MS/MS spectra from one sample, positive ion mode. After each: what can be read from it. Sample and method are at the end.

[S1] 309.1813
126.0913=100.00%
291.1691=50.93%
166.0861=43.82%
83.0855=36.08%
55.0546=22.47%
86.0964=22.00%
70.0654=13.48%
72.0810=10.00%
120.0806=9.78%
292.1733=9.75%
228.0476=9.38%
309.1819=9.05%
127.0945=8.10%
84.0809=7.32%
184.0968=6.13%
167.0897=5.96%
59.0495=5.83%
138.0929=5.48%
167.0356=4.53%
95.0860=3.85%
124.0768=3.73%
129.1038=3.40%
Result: Level 4: C16H24N2O4 | [M+H]+. Retention time: 170 s.
Peak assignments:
  m/z 55.0546 C4H7+
  m/z 59.0495 C3H7O+
  m/z 70.0654 C4H8N+
  m/z 72.0810 C4H10N+
  m/z 83.0855 C6H11+
  m/z 84.0809 C5H10N+
  m/z 86.0964 C5H12N+
  m/z 120.0806 C8H10N+
  m/z 126.0913 C7H12NO+
  m/z 166.0861 C9H12NO2+
  m/z 184.0968 C9H14NO3+
  m/z 291.1691 C16H23N2O3+
  m/z 309.1819 C16H25N2O4+ (precursor)

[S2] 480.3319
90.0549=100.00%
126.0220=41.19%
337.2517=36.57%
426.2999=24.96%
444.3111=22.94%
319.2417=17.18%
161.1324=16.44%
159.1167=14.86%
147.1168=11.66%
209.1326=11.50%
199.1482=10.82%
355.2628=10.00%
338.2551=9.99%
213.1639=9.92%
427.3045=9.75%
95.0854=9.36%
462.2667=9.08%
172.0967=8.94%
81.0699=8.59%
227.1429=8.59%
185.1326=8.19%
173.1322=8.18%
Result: C27H46NO6+; most likely C27H45NO6 as [M+H]+. No structure assigned. (p = 0.99). Retention time: 221 s.
Peak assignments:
  m/z 81.0699 C6H9+
  m/z 90.0549 C3H8NO2+
  m/z 95.0854 C7H11+
  m/z 147.1168 C11H15+
  m/z 159.1167 C12H15+
  m/z 161.1324 C12H17+
  m/z 172.0967 C8H14NO3+
  m/z 173.1322 C13H17+
  m/z 185.1326 C14H17+
  m/z 199.1482 C15H19+
  m/z 209.1326 C16H17+
  m/z 213.1639 C16H21+
  m/z 227.1429 C16H19O+
  m/z 319.2417 C24H31+
  m/z 337.2517 C24H33O+
  m/z 355.2628 C24H35O2+
  m/z 426.2999 C27H40NO3+
  m/z 444.3111 C27H42NO4+

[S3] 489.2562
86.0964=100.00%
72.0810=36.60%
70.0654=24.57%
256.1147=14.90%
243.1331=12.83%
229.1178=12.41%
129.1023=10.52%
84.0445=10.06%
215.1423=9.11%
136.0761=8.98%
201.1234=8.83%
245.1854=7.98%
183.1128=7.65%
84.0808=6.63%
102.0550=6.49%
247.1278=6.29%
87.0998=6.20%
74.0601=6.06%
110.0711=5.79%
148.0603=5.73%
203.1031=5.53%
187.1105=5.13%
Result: C21H37N4O9+; most likely C21H36N4O9 as [M+H]+. No structure assigned. (p = 0.90). Retention time: 102 s.
Peak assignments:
  m/z 70.0654 C4H8N+
  m/z 72.0810 C4H10N+
  m/z 74.0601 C3H8NO+
  m/z 84.0445 C4H6NO+
  m/z 84.0808 C5H10N+
  m/z 86.0964 C5H12N+
  m/z 102.0550 C4H8NO2+
  m/z 110.0711 C5H8N3+
  m/z 129.1023 C6H13N2O+
  m/z 136.0761 C8H10NO+
  m/z 148.0603 C5H10NO4+
  m/z 183.1128 C9H15N2O2+
  m/z 201.1234 C9H17N2O3+
  m/z 203.1031 C8H15N2O4+
  m/z 215.1423 C15H19O+
  m/z 229.1178 C10H17N2O4+
  m/z 243.1331 C11H19N2O4+
  m/z 245.1854 C12H25N2O3+
  m/z 247.1278 C10H19N2O5+
  m/z 256.1147 C7H18N3O7+

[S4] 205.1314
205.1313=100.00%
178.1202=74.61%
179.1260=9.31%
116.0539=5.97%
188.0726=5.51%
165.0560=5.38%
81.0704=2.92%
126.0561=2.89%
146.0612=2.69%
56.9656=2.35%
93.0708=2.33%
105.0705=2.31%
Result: The ion is C10H18N2NaO+. (p = 0.94). Retention time: 179 s.
Peak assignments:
  m/z 178.1202 C9H17NNaO+
  m/z 205.1313 C10H18N2NaO+ (precursor)

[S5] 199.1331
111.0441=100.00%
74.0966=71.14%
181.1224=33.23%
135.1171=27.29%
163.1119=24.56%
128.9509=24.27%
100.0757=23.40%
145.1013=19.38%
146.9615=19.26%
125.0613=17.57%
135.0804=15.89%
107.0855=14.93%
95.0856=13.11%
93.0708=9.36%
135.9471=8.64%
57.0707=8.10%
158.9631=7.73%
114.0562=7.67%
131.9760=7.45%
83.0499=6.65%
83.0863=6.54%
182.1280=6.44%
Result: C11H19O3+; most likely C11H18O3 as [M+H]+. No structure assigned. (p = 0.93). Retention time: 248 s.
Peak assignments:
  m/z 57.0707 C4H9+
  m/z 83.0499 C5H7O+
  m/z 83.0863 C6H11+
  m/z 93.0708 C7H9+
  m/z 95.0856 C7H11+
  m/z 107.0855 C8H11+
  m/z 111.0441 C6H7O2+
  m/z 135.0804 C9H11O+
  m/z 135.1171 C10H15+
  m/z 145.1013 C11H13+
  m/z 163.1119 C11H15O+
  m/z 181.1224 C11H17O2+

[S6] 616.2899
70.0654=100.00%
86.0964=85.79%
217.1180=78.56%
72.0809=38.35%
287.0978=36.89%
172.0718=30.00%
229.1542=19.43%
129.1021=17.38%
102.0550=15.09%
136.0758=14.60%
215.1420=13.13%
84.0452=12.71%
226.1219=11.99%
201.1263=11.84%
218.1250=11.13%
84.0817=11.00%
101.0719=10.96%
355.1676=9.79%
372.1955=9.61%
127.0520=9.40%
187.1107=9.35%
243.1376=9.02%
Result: C25H42N7O11+; most likely C25H41N7O11 as [M+H]+. No structure assigned. (p = 0.94). Retention time: 111 s.
Peak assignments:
  m/z 70.0654 C4H8N+
  m/z 72.0809 C4H10N+
  m/z 84.0452 C4H6NO+
  m/z 84.0817 C5H10N+
  m/z 86.0964 C5H12N+
  m/z 101.0719 C4H9N2O+
  m/z 102.0550 C4H8NO2+
  m/z 129.1021 C6H13N2O+
  m/z 136.0758 C8H10NO+
  m/z 172.0718 C6H10N3O3+
  m/z 215.1420 C15H19O+
  m/z 217.1180 C9H17N2O4+
  m/z 218.1250 C7H16N5O3+
  m/z 226.1219 C15H16NO+
  m/z 229.1542 C11H21N2O3+
  m/z 243.1376 C16H19O2+
  m/z 372.1955 C13H30N3O9+

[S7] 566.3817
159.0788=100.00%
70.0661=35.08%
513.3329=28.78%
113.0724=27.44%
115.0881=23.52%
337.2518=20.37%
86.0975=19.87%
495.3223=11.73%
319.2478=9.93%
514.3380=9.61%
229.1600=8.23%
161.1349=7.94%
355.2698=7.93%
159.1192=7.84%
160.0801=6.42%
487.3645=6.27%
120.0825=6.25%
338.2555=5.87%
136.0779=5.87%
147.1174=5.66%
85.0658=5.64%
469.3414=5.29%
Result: C30H52N3O7+; most likely C30H51N3O7 as [M+H]+. No structure assigned. (p = 0.80). Retention time: 207 s.
Ranked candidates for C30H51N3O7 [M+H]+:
  0.15 Citrulline-gMCA, CC(CCC(=O)NC(CCCNC(N)=O)C(=O)O)C1CCC2C3C(O)C(O)C4CC(O)CCC4(C)C3CCC12C (in silico)
  0.85 something else
Peak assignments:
  m/z 70.0661 C4H8N+
  m/z 85.0658 C5H9O+
  m/z 86.0975 C5H12N+
  m/z 147.1174 C11H15+
  m/z 159.0788 C9H9N3+•
  m/z 229.1600 C16H21O+
  m/z 319.2478 C17H35O5+
  m/z 469.3414 C29H45N2O3+
  m/z 495.3223 C30H43N2O4+
  m/z 513.3329 C30H45N2O5+

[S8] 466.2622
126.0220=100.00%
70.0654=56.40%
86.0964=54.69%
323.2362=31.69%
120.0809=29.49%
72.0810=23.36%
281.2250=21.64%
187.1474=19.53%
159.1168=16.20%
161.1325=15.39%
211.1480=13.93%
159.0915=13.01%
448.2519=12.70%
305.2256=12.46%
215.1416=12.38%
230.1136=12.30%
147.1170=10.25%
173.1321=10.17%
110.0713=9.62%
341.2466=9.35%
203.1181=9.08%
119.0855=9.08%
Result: The ion is C25H40NO5S+. (p = 0.99). Retention time: 175 s.
Peak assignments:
  m/z 70.0654 C4H8N+
  m/z 72.0810 C4H10N+
  m/z 86.0964 C5H12N+
  m/z 119.0855 C9H11+
  m/z 120.0809 C8H10N+
  m/z 126.0220 C2H8NO3S+
  m/z 147.1170 C11H15+
  m/z 159.1168 C12H15+
  m/z 161.1325 C12H17+
  m/z 173.1321 C13H17+
  m/z 187.1474 C14H19+
  m/z 211.1480 C16H19+
  m/z 215.1416 C15H19O+
  m/z 281.2250 C21H29+
  m/z 305.2256 C23H29+
  m/z 323.2362 C23H31O+
  m/z 341.2466 C23H33O2+
  m/z 448.2519 C25H38NO4S+

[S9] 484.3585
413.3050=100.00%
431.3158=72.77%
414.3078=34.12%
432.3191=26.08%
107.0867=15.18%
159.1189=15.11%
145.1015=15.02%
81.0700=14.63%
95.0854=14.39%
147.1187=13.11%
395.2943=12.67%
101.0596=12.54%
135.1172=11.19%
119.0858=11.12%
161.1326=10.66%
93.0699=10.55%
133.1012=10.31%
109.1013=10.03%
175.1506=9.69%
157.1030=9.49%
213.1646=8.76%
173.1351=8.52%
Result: C27H50NO6+; most likely C27H46O6 as [M+NH4]+. No structure assigned. Likely class: Steroids and steroid derivatives. (p = 0.94). Retention time: 269 s.
Ranked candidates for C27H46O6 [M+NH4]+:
  0.13 CC(CCC(O)C(C)C(=O)O)C1CCC2C3C(O)CC4CC(O)CCC4(C)C3CC(O)C12C
  0.11 CC(CCCC(C)(O)C(=O)O)C1CCC2C3C(O)CC4CC(O)CCC4(C)C3CC(O)C12C
  0.03 CC(CCC(O)C(C)C(=O)O)C1C(O)CC2C3C(O)CC4CC(O)CCC4(C)C3CCC21C
  0.73 something else
Peak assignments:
  m/z 81.0700 C6H9+
  m/z 93.0699 C7H9+
  m/z 95.0854 C7H11+
  m/z 101.0596 C5H9O2+
  m/z 109.1013 C8H13+
  m/z 119.0858 C9H11+
  m/z 133.1012 C10H13+
  m/z 135.1172 C10H15+
  m/z 145.1015 C11H13+
  m/z 161.1326 C12H17+
  m/z 213.1646 C16H21+
  m/z 395.2943 C27H39O2+
  m/z 413.3050 C27H41O3+
  m/z 431.3158 C27H43O4+

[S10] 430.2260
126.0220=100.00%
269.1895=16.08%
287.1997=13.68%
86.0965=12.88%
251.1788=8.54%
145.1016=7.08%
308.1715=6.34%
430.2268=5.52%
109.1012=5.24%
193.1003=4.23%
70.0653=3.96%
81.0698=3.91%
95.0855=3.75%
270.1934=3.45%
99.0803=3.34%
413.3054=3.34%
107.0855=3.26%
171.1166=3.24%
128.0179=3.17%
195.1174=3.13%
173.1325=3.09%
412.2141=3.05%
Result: Level 4: C21H36NO6S+. Retention time: 189 s.
Peak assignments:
  m/z 86.0965 C5H12N+
  m/z 109.1012 C8H13+
  m/z 126.0220 C2H8NO3S+
  m/z 145.1016 C11H13+
  m/z 193.1003 C15H13+
  m/z 251.1788 C19H23+
  m/z 269.1895 C19H25O+
  m/z 287.1997 C19H27O2+
  m/z 430.2268 C21H36NO6S+ (precursor)

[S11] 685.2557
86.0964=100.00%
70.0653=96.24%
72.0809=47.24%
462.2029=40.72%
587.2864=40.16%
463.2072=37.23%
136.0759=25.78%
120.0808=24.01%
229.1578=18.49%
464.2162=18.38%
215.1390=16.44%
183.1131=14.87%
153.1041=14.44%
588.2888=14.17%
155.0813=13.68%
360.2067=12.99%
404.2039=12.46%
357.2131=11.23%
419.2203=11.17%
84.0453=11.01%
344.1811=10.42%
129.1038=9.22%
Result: Level 4: C36H39F3N2O6S | [M+H]+. Retention time: 172 s.
Peak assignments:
  m/z 70.0653 C4H8N+
  m/z 72.0809 C4H10N+
  m/z 84.0453 C4H6NO+
  m/z 86.0964 C5H12N+
  m/z 153.1041 C5H14FN2O2+
  m/z 155.0813 C7H11N2O2+
  m/z 215.1390 C10H19N2O3+
  m/z 229.1578 C16H21O+
  m/z 587.2864 C36H38F3N2O2+

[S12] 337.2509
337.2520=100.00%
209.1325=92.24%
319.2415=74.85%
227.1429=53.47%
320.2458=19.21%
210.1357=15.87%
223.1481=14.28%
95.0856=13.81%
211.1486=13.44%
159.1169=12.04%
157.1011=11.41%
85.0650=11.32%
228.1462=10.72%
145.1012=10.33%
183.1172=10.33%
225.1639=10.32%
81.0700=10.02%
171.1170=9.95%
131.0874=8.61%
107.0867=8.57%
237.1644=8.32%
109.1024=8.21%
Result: Tentative composition C24H33O+. (p = 0.84). Retention time: 263 s.
Peak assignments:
  m/z 81.0700 C6H9+
  m/z 85.0650 C5H9O+
  m/z 95.0856 C7H11+
  m/z 107.0867 C8H11+
  m/z 145.1012 C11H13+
  m/z 157.1011 C12H13+
  m/z 159.1169 C12H15+
  m/z 171.1170 C13H15+
  m/z 183.1172 C14H15+
  m/z 209.1325 C16H17+
  m/z 211.1486 C16H19+
  m/z 223.1481 C17H19+
  m/z 225.1639 C17H21+
  m/z 227.1429 C16H19O+
  m/z 237.1644 C18H21+
  m/z 319.2415 C24H31+
  m/z 337.2520 C24H33O+ (precursor)

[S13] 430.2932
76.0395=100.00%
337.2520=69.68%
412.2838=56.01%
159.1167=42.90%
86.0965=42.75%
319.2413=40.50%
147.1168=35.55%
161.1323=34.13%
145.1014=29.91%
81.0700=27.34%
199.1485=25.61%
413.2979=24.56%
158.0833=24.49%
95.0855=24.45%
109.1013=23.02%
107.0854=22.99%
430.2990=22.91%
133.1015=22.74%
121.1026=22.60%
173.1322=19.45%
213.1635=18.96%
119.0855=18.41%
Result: The ion is C26H40NO4+. Likely class: Steroids and steroid derivatives. (p = 1.00). Retention time: 213 s.
Peak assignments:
  m/z 76.0395 C2H6NO2+
  m/z 81.0700 C6H9+
  m/z 86.0965 C5H12N+
  m/z 95.0855 C7H11+
  m/z 107.0854 C8H11+
  m/z 109.1013 C8H13+
  m/z 119.0855 C9H11+
  m/z 133.1015 C10H13+
  m/z 145.1014 C11H13+
  m/z 147.1168 C11H15+
  m/z 159.1167 C12H15+
  m/z 161.1323 C12H17+
  m/z 173.1322 C13H17+
  m/z 199.1485 C15H19+
  m/z 213.1635 C16H21+
  m/z 319.2413 C24H31+
  m/z 337.2520 C24H33O+
  m/z 412.2838 C26H38NO3+
  m/z 430.2990 C26H40NO4+ (precursor)

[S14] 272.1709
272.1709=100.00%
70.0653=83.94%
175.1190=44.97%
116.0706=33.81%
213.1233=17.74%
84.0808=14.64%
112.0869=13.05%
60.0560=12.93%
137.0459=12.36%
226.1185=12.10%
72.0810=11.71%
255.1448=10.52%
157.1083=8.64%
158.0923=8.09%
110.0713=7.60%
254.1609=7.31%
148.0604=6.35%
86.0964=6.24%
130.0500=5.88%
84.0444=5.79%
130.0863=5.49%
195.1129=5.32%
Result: C11H21N5O3, [M+H]+: Prolylarginine or an isomer (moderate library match). N=C(N)NCCCC(NC(=O)C1CCCN1)C(=O)O. Retention time: 23 s.
Peak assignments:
  m/z 70.0653 C4H8N+
  m/z 72.0810 C4H10N+
  m/z 84.0444 C4H6NO+
  m/z 84.0808 C5H10N+
  m/z 110.0713 C5H8N3+
  m/z 112.0869 C5H10N3+
  m/z 116.0706 C5H10NO2+
  m/z 130.0500 C5H8NO3+
  m/z 130.0863 C6H12NO2+
  m/z 157.1083 C6H13N4O+
  m/z 158.0923 C6H12N3O2+
  m/z 175.1190 C6H15N4O2+
  m/z 195.1129 C10H15N2O2+
  m/z 213.1233 C10H17N2O3+
  m/z 226.1185 C10H16N3O3+
  m/z 254.1609 C11H20N5O2+
  m/z 255.1448 C11H19N4O3+
  m/z 272.1709 C11H22N5O3+ (precursor)

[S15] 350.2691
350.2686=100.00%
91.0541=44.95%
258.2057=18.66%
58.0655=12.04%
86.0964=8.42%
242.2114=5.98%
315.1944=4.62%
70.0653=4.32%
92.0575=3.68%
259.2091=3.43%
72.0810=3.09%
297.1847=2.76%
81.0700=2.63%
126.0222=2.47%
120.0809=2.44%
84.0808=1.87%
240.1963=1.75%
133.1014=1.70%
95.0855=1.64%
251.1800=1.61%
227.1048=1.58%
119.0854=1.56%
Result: The ion is C21H36NO3+. (p = 0.92). Retention time: 177 s.
Peak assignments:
  m/z 58.0655 C3H8N+
  m/z 70.0653 C4H8N+
  m/z 72.0810 C4H10N+
  m/z 81.0700 C6H9+
  m/z 84.0808 C5H10N+
  m/z 86.0964 C5H12N+
  m/z 91.0541 C7H7+
  m/z 120.0809 C8H10N+
  m/z 242.2114 C14H28NO2+
  m/z 258.2057 C14H28NO3+
  m/z 350.2686 C21H36NO3+ (precursor)

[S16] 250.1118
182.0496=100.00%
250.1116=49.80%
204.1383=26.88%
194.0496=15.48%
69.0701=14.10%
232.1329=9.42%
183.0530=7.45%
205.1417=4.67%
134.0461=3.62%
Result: The ion is C11H16N5S+. Likely class: Imidazopyrimidines. (p = 0.96). Retention time: 222 s.
Peak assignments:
  m/z 69.0701 C5H9+
  m/z 182.0496 C6H8N5S+
  m/z 194.0496 C7H8N5S+
  m/z 204.1383 C11H16N4+•
  m/z 250.1116 C11H16N5S+ (precursor)

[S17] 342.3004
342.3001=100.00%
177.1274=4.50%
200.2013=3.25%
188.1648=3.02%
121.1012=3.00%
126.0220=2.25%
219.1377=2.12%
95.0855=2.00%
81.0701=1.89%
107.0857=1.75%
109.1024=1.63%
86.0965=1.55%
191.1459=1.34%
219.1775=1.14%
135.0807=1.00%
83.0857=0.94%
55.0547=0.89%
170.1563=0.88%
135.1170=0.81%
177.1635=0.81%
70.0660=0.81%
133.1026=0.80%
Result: The ion is C20H40NO3+. (p = 0.92). Retention time: 199 s.
Peak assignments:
  m/z 55.0547 C4H7+
  m/z 70.0660 C4H8N+
  m/z 81.0701 C6H9+
  m/z 83.0857 C6H11+
  m/z 86.0965 C5H12N+
  m/z 95.0855 C7H11+
  m/z 107.0857 C8H11+
  m/z 121.1012 C9H13+
  m/z 135.0807 C9H11O+
  m/z 135.1170 C10H15+
  m/z 177.1274 C12H17O+
  m/z 177.1635 C13H21+
  m/z 188.1648 C10H22NO2+
  m/z 200.2013 C12H26NO+
  m/z 342.3001 C20H40NO3+ (precursor)

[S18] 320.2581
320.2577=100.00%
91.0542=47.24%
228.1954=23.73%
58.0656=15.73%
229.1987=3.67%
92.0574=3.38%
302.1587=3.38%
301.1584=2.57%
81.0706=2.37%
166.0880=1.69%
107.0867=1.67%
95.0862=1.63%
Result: C20H34NO2+; most likely C20H34NO2 as [M]+. No structure assigned. (p = 0.94). Retention time: 218 s.
Ranked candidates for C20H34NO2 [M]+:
  0.17 C[N+](C)(CCCCCCCCCCC(=O)O)Cc1ccccc1 (in silico)
  0.83 something else
Peak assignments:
  m/z 58.0656 C3H8N+
  m/z 81.0706 C6H9+
  m/z 91.0542 C7H7+
  m/z 228.1954 C13H26NO2+
  m/z 320.2577 C20H34NO2+ (precursor)

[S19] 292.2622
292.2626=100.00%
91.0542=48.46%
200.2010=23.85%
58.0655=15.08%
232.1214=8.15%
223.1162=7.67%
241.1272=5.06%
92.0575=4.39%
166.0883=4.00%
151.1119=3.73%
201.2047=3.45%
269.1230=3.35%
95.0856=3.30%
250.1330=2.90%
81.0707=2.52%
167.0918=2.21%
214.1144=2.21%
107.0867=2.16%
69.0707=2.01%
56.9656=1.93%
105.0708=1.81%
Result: C19H34NO+; most likely C19H34NO as [M]+. No structure assigned. Likely class: Benzene and substituted derivatives. (p = 0.92). Retention time: 204 s.
Ranked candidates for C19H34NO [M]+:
  0.22 C[N+](C)(CCCCCCCCCCO)Cc1ccccc1 (in silico)
  0.78 something else
Peak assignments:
  m/z 58.0655 C3H8N+
  m/z 69.0707 C5H9+
  m/z 81.0707 C6H9+
  m/z 91.0542 C7H7+
  m/z 95.0856 C7H11+
  m/z 107.0867 C8H11+
  m/z 151.1119 C10H15O+
  m/z 200.2010 C12H26NO+
  m/z 292.2626 C19H34NO+ (precursor)

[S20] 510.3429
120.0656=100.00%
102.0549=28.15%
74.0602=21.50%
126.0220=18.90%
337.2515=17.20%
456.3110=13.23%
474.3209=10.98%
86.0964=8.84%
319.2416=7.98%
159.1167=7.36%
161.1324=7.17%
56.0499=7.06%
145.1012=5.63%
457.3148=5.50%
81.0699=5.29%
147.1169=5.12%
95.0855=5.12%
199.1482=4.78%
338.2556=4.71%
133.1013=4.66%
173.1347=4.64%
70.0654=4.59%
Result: C28H48NO7+; most likely C28H47NO7 as [M+H]+. No structure assigned. (p = 0.86). Retention time: 210 s.
Ranked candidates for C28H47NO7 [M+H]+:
  0.08 Thr-bMCA, CC(O)C(NC(=O)CCC(C)C1CCC2C3C(O)C(O)C4CC(O)CCC4(C)C3CCC12C)C(=O)O (in silico)
  0.05 Thr-CA, CC(O)C(NC(=O)CCC(C)C1CCC2C3C(O)CC4CC(O)CCC4(C)C3CC(O)C12C)C(=O)O
  0.87 something else
Peak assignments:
  m/z 56.0499 C3H6N+
  m/z 70.0654 C4H8N+
  m/z 74.0602 C3H8NO+
  m/z 81.0699 C6H9+
  m/z 86.0964 C5H12N+
  m/z 95.0855 C7H11+
  m/z 102.0549 C4H8NO2+
  m/z 120.0656 C4H10NO3+
  m/z 133.1013 C10H13+
  m/z 145.1012 C11H13+
  m/z 147.1169 C11H15+
  m/z 159.1167 C12H15+
  m/z 161.1324 C12H17+
  m/z 199.1482 C15H19+
  m/z 456.3110 C28H42NO4+
  m/z 474.3209 C28H44NO5+

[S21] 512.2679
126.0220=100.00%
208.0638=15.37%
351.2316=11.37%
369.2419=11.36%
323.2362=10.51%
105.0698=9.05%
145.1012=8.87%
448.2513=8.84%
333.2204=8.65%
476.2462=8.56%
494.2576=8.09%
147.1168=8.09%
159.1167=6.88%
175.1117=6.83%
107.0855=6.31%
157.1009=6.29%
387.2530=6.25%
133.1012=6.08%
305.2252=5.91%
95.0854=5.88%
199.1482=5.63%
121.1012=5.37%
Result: C26H42NO7S+; most likely C26H41NO7S as [M+H]+. No structure assigned. Likely class: Steroids and steroid derivatives. (p = 0.85). Retention time: 206 s.
Peak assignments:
  m/z 95.0854 C7H11+
  m/z 105.0698 C8H9+
  m/z 107.0855 C8H11+
  m/z 121.1012 C9H13+
  m/z 126.0220 C2H8NO3S+
  m/z 133.1012 C10H13+
  m/z 145.1012 C11H13+
  m/z 147.1168 C11H15+
  m/z 157.1009 C12H13+
  m/z 159.1167 C12H15+
  m/z 175.1117 C12H15O+
  m/z 199.1482 C15H19+
  m/z 208.0638 C7H14NO4S+
  m/z 305.2252 C23H29+
  m/z 323.2362 C23H31O+
  m/z 333.2204 C24H29O+
  m/z 351.2316 C24H31O2+
  m/z 369.2419 C24H33O3+
  m/z 387.2530 C24H35O4+
  m/z 448.2513 C25H38NO4S+
  m/z 476.2462 C26H38NO5S+
  m/z 494.2576 C26H40NO6S+

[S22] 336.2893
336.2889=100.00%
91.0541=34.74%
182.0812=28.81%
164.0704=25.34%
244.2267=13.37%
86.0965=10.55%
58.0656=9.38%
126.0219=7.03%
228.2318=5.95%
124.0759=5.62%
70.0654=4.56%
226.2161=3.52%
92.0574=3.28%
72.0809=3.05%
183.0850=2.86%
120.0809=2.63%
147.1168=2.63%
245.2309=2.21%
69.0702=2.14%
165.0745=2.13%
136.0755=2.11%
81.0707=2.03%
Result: The ion is C21H38NO2+. (p = 0.92). Retention time: 176 s.
Peak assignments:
  m/z 58.0656 C3H8N+
  m/z 69.0702 C5H9+
  m/z 70.0654 C4H8N+
  m/z 72.0809 C4H10N+
  m/z 81.0707 C6H9+
  m/z 86.0965 C5H12N+
  m/z 91.0541 C7H7+
  m/z 120.0809 C8H10N+
  m/z 124.0759 C7H10NO+
  m/z 136.0755 C8H10NO+
  m/z 147.1168 C11H15+
  m/z 226.2161 C14H28NO+
  m/z 228.2318 C14H30NO+
  m/z 244.2267 C14H30NO2+
  m/z 336.2889 C21H38NO2+ (precursor)

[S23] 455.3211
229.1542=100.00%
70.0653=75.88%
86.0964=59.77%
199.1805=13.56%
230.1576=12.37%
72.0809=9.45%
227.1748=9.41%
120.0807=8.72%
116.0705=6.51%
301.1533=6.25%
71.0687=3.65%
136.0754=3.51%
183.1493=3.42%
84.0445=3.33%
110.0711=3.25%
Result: C23H43N4O5+; most likely C23H42N4O5 as [M+H]+. No structure assigned. (p = 1.00). Retention time: 171 s.
Peak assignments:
  m/z 70.0653 C4H8N+
  m/z 72.0809 C4H10N+
  m/z 86.0964 C5H12N+
  m/z 116.0705 C5H10NO2+
  m/z 120.0807 C8H10N+
  m/z 199.1805 C11H23N2O+
  m/z 227.1748 C12H23N2O2+
  m/z 229.1542 C11H21N2O3+

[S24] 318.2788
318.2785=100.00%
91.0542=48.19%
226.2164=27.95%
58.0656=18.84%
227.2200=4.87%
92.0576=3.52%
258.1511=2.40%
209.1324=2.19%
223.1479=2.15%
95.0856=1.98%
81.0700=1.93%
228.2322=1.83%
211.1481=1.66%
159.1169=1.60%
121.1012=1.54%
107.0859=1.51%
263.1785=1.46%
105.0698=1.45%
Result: C21H36NO+; most likely C21H36NO as [M]+. No structure assigned. Likely class: Benzene and substituted derivatives. (p = 0.90). Retention time: 242 s.
Ranked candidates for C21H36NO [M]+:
  0.23 CC(=O)CCCCCCCCCC[N+](C)(C)Cc1ccccc1 (in silico)
  0.77 something else
Peak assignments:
  m/z 58.0656 C3H8N+
  m/z 91.0542 C7H7+
  m/z 95.0856 C7H11+
  m/z 226.2164 C14H28NO+
  m/z 318.2785 C21H36NO+ (precursor)

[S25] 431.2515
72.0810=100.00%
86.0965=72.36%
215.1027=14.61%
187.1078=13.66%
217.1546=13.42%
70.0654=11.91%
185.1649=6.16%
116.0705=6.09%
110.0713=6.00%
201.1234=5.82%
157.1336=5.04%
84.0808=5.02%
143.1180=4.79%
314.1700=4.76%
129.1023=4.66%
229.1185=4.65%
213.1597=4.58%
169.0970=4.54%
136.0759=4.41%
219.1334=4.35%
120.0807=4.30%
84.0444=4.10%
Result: C19H35N4O7+; most likely C19H34N4O7 as [M+H]+. No structure assigned. (p = 0.96). Retention time: 116 s.
Peak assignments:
  m/z 70.0654 C4H8N+
  m/z 72.0810 C4H10N+
  m/z 84.0444 C4H6NO+
  m/z 84.0808 C5H10N+
  m/z 86.0965 C5H12N+
  m/z 110.0713 C5H8N3+
  m/z 116.0705 C5H10NO2+
  m/z 120.0807 C8H10N+
  m/z 129.1023 C6H13N2O+
  m/z 136.0759 C8H10NO+
  m/z 143.1180 C7H15N2O+
  m/z 157.1336 C8H17N2O+
  m/z 169.0970 C8H13N2O2+
  m/z 185.1649 C10H21N2O+
  m/z 187.1078 C8H15N2O3+
  m/z 201.1234 C9H17N2O3+
  m/z 213.1597 C11H21N2O2+
  m/z 215.1027 C9H15N2O4+
  m/z 217.1546 C10H21N2O3+
  m/z 219.1334 C9H19N2O4+
  m/z 229.1185 C10H17N2O4+
  m/z 314.1700 C14H24N3O5+

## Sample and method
Species: Mus musculus
MS platform: Q-Exactive
Preparation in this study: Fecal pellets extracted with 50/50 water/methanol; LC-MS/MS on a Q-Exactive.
Genotype: LDLR knockout
Medium: high-fat diet
Latitude and longitude as deposited: 32.84 N, 117.26 W
Setting: On counter
Dose: 4 weeks
Time: collection 8
Extract: 50/50 water/methanol
Cage: 11
Treatment: room air control
Material: feces
Dataset: Mouse Fecal Metabolites
